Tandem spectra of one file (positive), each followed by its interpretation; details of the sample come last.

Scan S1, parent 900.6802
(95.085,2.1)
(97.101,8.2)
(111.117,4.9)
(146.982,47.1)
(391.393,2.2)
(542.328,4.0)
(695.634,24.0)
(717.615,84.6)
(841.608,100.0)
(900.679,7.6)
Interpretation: C52H96NNaO7P+; most likely C52H96NO7P as [M+Na]+. No structure assigned. Elutes at 1438 s.
Annotated peaks: 97.101: C7H13+; 111.117: C8H15+; 146.982: C2H5NaO4P+; 695.634: C47H83O3+; 841.608: C49H87NaO7P+; 900.679: C52H96NNaO7P+ (precursor)

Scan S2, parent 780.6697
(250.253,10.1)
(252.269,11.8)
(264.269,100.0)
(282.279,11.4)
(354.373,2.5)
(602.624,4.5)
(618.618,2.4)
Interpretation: C47H90NO7+; most likely C47H91NO8 as [M+H-H2O]+. No structure assigned. Likely class: Sphingolipids. Elutes at 1441 s.
Annotated peaks: 250.253: C17H32N+; 252.269: C17H34N+; 264.269: C18H34N+; 282.279: C18H36NO+; 602.624: C41H80NO+

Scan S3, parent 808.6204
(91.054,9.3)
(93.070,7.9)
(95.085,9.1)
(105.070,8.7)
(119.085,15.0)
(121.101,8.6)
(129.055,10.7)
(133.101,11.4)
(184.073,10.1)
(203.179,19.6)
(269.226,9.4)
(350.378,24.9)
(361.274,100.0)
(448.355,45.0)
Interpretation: The ion is C47H87NO7P+. Elutes at 1444 s.
Annotated peaks: 91.054: C7H7+; 93.070: C7H9+; 95.085: C7H11+; 105.070: C8H9+; 119.085: C9H11+; 121.101: C9H13+; 129.055: C6H9O3+; 133.101: C10H13+; 184.073: C5H15NO4P+; 203.179: C15H23+; 269.226: C20H29+; 350.378: C24H48N+; 361.274: C23H37O3+; 448.355: C24H51NO4P+

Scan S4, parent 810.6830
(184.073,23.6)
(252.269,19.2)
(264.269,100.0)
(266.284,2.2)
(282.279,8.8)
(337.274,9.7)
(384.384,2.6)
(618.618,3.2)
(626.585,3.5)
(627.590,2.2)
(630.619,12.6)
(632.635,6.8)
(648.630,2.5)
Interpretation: Level 3: HexCer 18:1;O2/24:1 | C48H91NO8 | [M+H]+. Elutes at 1454 s.
Annotated peaks: 252.269: C17H34N+; 264.269: C18H34N+; 282.279: C18H36NO+; 337.274: C21H37O3+; 630.619: C42H80NO2+; 632.635: C42H82NO2+

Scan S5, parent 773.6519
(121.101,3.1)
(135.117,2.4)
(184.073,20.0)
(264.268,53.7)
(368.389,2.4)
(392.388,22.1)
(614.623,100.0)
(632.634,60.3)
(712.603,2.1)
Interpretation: The ion is C44H90N2O6P+. Elutes at 1463 s.
Annotated peaks: 184.073: C5H15NO4P+; 264.268: C18H34N+; 392.388: C26H50NO+; 614.623: C42H80NO+; 632.634: C42H82NO2+

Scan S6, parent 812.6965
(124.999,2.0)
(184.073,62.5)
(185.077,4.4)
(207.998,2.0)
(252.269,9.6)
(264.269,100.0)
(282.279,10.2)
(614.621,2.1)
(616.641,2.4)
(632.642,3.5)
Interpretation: Fragments are those of a hexosylceramide. Mass fits HexCer 18:1;O2/24:0, C48H93NO8, as [M+H]+. Elutes at 1465 s.
Annotated peaks: 252.269: C17H34N+; 264.269: C18H34N+; 282.279: C18H36NO+

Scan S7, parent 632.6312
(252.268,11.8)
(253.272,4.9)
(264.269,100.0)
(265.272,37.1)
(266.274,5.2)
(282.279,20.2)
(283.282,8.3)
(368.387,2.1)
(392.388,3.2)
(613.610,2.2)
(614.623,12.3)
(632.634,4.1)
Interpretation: [M+H-H2O]+ of Cer 18:1;O2/24:0, C42H83NO3 (rule-based lipid annotation). Elutes at 1468 s.
Annotated peaks: 252.268: C17H34N+; 264.269: C18H34N+; 282.279: C18H36NO+; 614.623: C42H80NO+; 632.634: C42H82NO2+ (precursor)

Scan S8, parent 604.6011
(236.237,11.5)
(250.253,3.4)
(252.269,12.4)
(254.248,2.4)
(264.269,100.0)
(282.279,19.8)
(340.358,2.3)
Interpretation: [M+H-H2O]+ of Cer 18:1;O2/22:0, C40H79NO3 (rule-based lipid annotation). Elutes at 1469 s.
Annotated peaks: 236.237: C16H30N+; 252.269: C17H34N+; 264.269: C18H34N+; 282.279: C18H36NO+

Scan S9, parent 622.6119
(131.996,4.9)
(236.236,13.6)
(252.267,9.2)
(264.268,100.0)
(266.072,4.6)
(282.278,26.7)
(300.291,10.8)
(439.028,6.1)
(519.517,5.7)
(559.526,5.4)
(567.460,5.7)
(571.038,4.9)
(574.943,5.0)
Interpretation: Level 3: Cer 18:1;O2/22:0 | C40H79NO3 | [M+H]+. Elutes at 1469 s.
Annotated peaks: 236.236: C16H30N+; 264.268: C18H34N+; 282.278: C18H36NO+

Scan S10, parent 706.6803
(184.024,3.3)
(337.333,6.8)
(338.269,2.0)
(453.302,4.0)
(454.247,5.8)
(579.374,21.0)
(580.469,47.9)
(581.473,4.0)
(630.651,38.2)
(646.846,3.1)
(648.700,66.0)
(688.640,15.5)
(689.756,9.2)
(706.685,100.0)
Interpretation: No confident match or formula. Elutes at 1475 s.

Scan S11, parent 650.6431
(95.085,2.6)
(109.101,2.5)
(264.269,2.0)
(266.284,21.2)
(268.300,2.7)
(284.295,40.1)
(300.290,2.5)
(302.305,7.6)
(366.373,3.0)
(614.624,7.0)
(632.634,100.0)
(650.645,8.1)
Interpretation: The ion is C42H84NO3+. Elutes at 1484 s.
Annotated peaks: 266.284: C18H36N+; 284.295: C18H38NO+; 302.305: C18H40NO2+; 614.624: C42H80NO+; 632.634: C42H82NO2+; 650.645: C42H84NO3+ (precursor)

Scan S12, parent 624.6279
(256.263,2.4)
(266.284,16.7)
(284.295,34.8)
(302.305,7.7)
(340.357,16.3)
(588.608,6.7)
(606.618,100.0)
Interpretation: [M+H]+ of Cer 40:0;O2, C40H81NO3; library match, given at the level the spectrum supports. Elutes at 1487 s.
Annotated peaks: 256.263: C16H34NO+; 266.284: C18H36N+; 284.295: C18H38NO+; 302.305: C18H40NO2+; 340.357: C22H46NO+; 588.608: C40H78NO+; 606.618: C40H80NO2+

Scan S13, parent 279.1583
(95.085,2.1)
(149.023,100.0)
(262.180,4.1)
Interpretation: C16H23O4+; most likely C16H22O4 as [M+H]+. No structure assigned. Elutes at 1520 s.
Chance of each structure for C16H22O4 [M+H]+: Dibutyl phthalate, CCCCOC(=O)c1ccccc1C(=O)OCCCC (30%); Diisobutyl phthalate, CC(C)COC(=O)c1ccccc1C(=O)OCC(C)C (8%); Octyl hydrogen phthalate, CCCCCCCCOC(=O)c1ccccc1C(=O)O (5%); other (57%)
Annotated peaks: 149.023: C8H5O3+

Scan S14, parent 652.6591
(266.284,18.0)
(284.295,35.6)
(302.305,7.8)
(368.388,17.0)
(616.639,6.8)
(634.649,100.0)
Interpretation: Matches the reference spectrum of Cer 42:0;O2: C42H85NO3, ion [M+H]+. Elutes at 1531 s.
Annotated peaks: 266.284: C18H36N+; 284.295: C18H38NO+; 302.305: C18H40NO2+; 368.388: C24H50NO+; 616.639: C42H82NO+; 634.649: C42H84NO2+

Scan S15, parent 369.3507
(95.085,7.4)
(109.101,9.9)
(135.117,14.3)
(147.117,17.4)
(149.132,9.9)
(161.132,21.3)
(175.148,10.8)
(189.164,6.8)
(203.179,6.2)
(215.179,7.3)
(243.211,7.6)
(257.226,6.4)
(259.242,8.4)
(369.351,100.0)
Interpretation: The ion is C27H45+. Likely class: Steroids and steroid derivatives. Elutes at 1547 s.
Annotated peaks: 95.085: C7H11+; 109.101: C8H13+; 135.117: C10H15+; 147.117: C11H15+; 149.132: C11H17+; 161.132: C12H17+; 175.148: C13H19+; 189.164: C14H21+; 203.179: C15H23+; 215.179: C16H23+; 243.211: C18H27+; 257.226: C19H29+; 259.242: C19H31+; 369.351: C27H45+ (precursor)

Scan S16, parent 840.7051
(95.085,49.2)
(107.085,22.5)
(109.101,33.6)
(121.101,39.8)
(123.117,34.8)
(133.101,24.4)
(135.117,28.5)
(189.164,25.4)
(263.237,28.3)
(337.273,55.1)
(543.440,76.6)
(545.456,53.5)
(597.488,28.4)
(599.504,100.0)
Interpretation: triacylglycerol; TG 50:6; C53H90O6; [M+NH4]+. Elutes at 1553 s.
Annotated peaks: 95.085: C7H11+; 107.085: C8H11+; 109.101: C8H13+; 121.101: C9H13+; 123.117: C9H15+; 133.101: C10H13+; 135.117: C10H15+; 189.164: C14H21+; 263.237: C18H31O+; 337.273: C21H37O3+; 543.440: C35H59O4+; 545.456: C35H61O4+; 597.488: C39H65O4+; 599.504: C39H67O4+

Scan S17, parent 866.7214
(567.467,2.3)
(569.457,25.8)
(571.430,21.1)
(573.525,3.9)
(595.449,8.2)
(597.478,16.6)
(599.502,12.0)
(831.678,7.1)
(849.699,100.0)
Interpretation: triacylglycerol; TG 52:7; C55H92O6; [M+NH4]+. Elutes at 1554 s.
Annotated peaks: 569.457: C37H61O4+; 599.502: C39H67O4+; 849.699: C55H93O6+

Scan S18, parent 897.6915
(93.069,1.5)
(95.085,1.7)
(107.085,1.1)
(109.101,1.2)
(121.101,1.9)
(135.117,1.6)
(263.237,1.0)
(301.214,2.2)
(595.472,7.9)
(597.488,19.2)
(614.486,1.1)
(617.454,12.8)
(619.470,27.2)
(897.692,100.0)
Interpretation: C57H94NaO6+; most likely C57H94O6 as [M+Na]+. No structure assigned. Likely class: Glycerolipids. Elutes at 1559 s.
Annotated peaks: 93.069: C7H9+; 95.085: C7H11+; 109.101: C8H13+; 121.101: C9H13+; 135.117: C10H15+; 301.214: C18H30NaO2+; 595.472: C39H63O4+; 597.488: C39H65O4+; 897.692: C57H94NaO6+ (precursor)

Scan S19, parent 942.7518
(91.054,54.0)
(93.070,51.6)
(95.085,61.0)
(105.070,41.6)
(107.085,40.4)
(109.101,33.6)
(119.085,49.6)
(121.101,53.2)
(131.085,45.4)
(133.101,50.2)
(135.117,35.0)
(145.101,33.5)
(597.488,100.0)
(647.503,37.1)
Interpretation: triacylglycerol; TG 58:11; C61H96O6; [M+NH4]+. Elutes at 1563 s.
Annotated peaks: 91.054: C7H7+; 93.070: C7H9+; 95.085: C7H11+; 105.070: C8H9+; 107.085: C8H11+; 109.101: C8H13+; 119.085: C9H11+; 121.101: C9H13+; 131.085: C10H11+; 133.101: C10H13+; 135.117: C10H15+; 145.101: C11H13+; 597.488: C39H65O4+; 647.503: C43H67O4+

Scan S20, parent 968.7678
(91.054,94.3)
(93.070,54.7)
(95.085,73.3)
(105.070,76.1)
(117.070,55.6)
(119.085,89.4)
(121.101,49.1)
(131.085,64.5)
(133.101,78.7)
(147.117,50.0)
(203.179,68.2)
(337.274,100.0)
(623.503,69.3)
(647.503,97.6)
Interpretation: triacylglycerol; TG 60:12; C63H98O6; [M+NH4]+. Sum composition; the individual chains are not resolved. Elutes at 1578 s.
Annotated peaks: 91.054: C7H7+; 93.070: C7H9+; 95.085: C7H11+; 105.070: C8H9+; 117.070: C9H9+; 119.085: C9H11+; 121.101: C9H13+; 131.085: C10H11+; 133.101: C10H13+; 147.117: C11H15+; 203.179: C15H23+; 337.274: C21H37O3+; 623.503: C41H67O4+; 647.503: C43H67O4+

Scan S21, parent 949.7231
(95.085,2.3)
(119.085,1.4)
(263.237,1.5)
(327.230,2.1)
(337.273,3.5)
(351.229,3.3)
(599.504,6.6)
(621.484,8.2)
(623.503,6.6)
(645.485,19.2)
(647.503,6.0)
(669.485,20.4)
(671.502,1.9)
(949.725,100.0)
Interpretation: Best ion formula, uncertain: C61H98NaO6+. Elutes at 1589 s.
Annotated peaks: 95.085: C7H11+; 119.085: C9H11+; 263.237: C18H31O+; 327.230: C20H32NaO2+; 337.273: C21H37O3+; 351.229: C22H32NaO2+; 599.504: C39H67O4+; 623.503: C41H67O4+; 949.725: C61H98NaO6+ (precursor)

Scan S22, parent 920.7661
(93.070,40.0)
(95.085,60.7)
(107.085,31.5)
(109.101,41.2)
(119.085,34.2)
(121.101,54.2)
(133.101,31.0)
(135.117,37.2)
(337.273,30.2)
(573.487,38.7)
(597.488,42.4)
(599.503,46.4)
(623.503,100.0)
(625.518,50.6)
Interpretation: Lipid: TG 56:8 (C59H98O6, [M+NH4]+). Elutes at 1594 s.
Annotated peaks: 93.070: C7H9+; 95.085: C7H11+; 107.085: C8H11+; 109.101: C8H13+; 119.085: C9H11+; 121.101: C9H13+; 133.101: C10H13+; 135.117: C10H15+; 337.273: C21H37O3+; 573.487: C37H65O4+; 597.488: C39H65O4+; 599.503: C39H67O4+; 623.503: C41H67O4+; 625.518: C41H69O4+

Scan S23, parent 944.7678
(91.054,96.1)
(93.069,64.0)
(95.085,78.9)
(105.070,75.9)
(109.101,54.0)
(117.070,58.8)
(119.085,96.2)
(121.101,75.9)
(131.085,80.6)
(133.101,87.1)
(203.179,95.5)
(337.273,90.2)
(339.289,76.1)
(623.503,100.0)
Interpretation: Lipid: TG 58:10 (C61H98O6, [M+NH4]+). Elutes at 1596 s.
Annotated peaks: 91.054: C7H7+; 93.069: C7H9+; 95.085: C7H11+; 105.070: C8H9+; 109.101: C8H13+; 117.070: C9H9+; 119.085: C9H11+; 121.101: C9H13+; 131.085: C10H11+; 133.101: C10H13+; 203.179: C15H23+; 337.273: C21H37O3+; 339.289: C21H39O3+; 623.503: C41H67O4+

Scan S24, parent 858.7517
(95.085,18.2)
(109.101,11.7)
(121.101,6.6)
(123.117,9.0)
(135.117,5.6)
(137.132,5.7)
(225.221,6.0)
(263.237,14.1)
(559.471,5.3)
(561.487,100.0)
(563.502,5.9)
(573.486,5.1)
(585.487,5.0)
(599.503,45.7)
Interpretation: [M+NH4]+ of TG 51:4, C54H96O6 (rule-based lipid annotation). Elutes at 1622 s.
Annotated peaks: 95.085: C7H11+; 109.101: C8H13+; 121.101: C9H13+; 123.117: C9H15+; 135.117: C10H15+; 137.132: C10H17+; 225.221: C15H29O+; 263.237: C18H31O+; 559.471: C36H63O4+; 561.487: C36H65O4+; 563.502: C36H67O4+; 573.486: C37H65O4+; 585.487: C38H65O4+; 599.503: C39H67O4+

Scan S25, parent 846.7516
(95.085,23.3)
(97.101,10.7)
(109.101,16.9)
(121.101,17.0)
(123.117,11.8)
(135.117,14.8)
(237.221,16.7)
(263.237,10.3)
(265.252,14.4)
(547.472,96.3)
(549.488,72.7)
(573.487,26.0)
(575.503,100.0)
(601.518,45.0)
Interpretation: triacylglycerol; TG 50:3; C53H96O6; [M+NH4]+. Elutes at 1628 s.
Annotated peaks: 95.085: C7H11+; 97.101: C7H13+; 109.101: C8H13+; 121.101: C9H13+; 123.117: C9H15+; 135.117: C10H15+; 237.221: C16H29O+; 263.237: C18H31O+; 265.252: C18H33O+; 547.472: C35H63O4+; 549.488: C35H65O4+; 573.487: C37H65O4+; 575.503: C37H67O4+; 601.518: C39H69O4+

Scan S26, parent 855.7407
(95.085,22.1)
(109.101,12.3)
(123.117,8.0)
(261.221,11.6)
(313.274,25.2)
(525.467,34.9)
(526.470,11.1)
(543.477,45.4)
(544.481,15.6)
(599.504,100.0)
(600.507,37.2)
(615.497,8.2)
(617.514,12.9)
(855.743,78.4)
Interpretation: C55H99O6+; most likely C55H98O6 as [M+H]+. No structure assigned. Elutes at 1640 s.
Annotated peaks: 95.085: C7H11+; 109.101: C8H13+; 123.117: C9H15+; 261.221: C18H29O+; 313.274: C19H37O3+; 525.467: C36H61O2+; 543.477: C36H63O3+; 599.504: C39H67O4+; 615.497: C39H67O5+; 617.514: C39H69O5+; 855.743: C55H99O6+ (precursor)

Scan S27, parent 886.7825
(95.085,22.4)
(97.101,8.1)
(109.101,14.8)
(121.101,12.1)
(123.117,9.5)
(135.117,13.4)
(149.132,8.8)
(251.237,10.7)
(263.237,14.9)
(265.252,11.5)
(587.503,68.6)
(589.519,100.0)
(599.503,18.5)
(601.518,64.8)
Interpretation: Lipid: TG 53:4 (C56H100O6, [M+NH4]+). Elutes at 1646 s.
Annotated peaks: 95.085: C7H11+; 97.101: C7H13+; 109.101: C8H13+; 121.101: C9H13+; 123.117: C9H15+; 135.117: C10H15+; 149.132: C11H17+; 251.237: C17H31O+; 263.237: C18H31O+; 265.252: C18H33O+; 587.503: C38H67O4+; 589.519: C38H69O4+; 599.503: C39H67O4+; 601.518: C39H69O4+

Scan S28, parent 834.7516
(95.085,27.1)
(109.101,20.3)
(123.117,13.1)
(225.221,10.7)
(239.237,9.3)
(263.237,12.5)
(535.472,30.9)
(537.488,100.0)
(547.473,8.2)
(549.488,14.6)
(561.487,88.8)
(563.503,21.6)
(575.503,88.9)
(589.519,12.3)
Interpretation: Lipid: TG 49:2 (C52H96O6, [M+NH4]+). Elutes at 1647 s.
Annotated peaks: 95.085: C7H11+; 109.101: C8H13+; 123.117: C9H15+; 225.221: C15H29O+; 239.237: C16H31O+; 263.237: C18H31O+; 535.472: C34H63O4+; 537.488: C34H65O4+; 547.473: C35H63O4+; 549.488: C35H65O4+; 561.487: C36H65O4+; 563.503: C36H67O4+; 575.503: C37H67O4+; 589.519: C38H69O4+

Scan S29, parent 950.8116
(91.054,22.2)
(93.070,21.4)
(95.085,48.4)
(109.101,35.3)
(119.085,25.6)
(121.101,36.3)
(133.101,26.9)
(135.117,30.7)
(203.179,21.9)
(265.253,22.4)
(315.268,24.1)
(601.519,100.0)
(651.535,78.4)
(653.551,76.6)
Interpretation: triacylglycerol; TG 58:7; C61H104O6; [M+NH4]+. Sum composition; the individual chains are not resolved. Elutes at 1648 s.
Annotated peaks: 91.054: C7H7+; 93.070: C7H9+; 95.085: C7H11+; 109.101: C8H13+; 119.085: C9H11+; 121.101: C9H13+; 133.101: C10H13+; 135.117: C10H15+; 203.179: C15H23+; 265.253: C18H33O+; 315.268: C22H35O+; 601.519: C39H69O4+; 651.535: C43H71O4+; 653.551: C43H73O4+

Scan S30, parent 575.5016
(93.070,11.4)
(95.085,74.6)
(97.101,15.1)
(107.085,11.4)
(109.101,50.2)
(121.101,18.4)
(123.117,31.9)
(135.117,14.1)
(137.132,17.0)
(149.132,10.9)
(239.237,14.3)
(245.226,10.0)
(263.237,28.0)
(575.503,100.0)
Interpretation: The ion is C37H67O4+. Elutes at 1664 s.
Annotated peaks: 93.070: C7H9+; 95.085: C7H11+; 97.101: C7H13+; 107.085: C8H11+; 109.101: C8H13+; 121.101: C9H13+; 123.117: C9H15+; 135.117: C10H15+; 137.132: C10H17+; 149.132: C11H17+; 239.237: C16H31O+; 245.226: C18H29+; 263.237: C18H31O+; 575.503: C37H67O4+ (precursor)

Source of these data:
Organism or sample type: Homo sapiens
MS platform: LTQ Velos ETD
Clinical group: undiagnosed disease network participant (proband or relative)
Method: LC-MS/MS lipidomics positive mode
Material: blood plasma
Study: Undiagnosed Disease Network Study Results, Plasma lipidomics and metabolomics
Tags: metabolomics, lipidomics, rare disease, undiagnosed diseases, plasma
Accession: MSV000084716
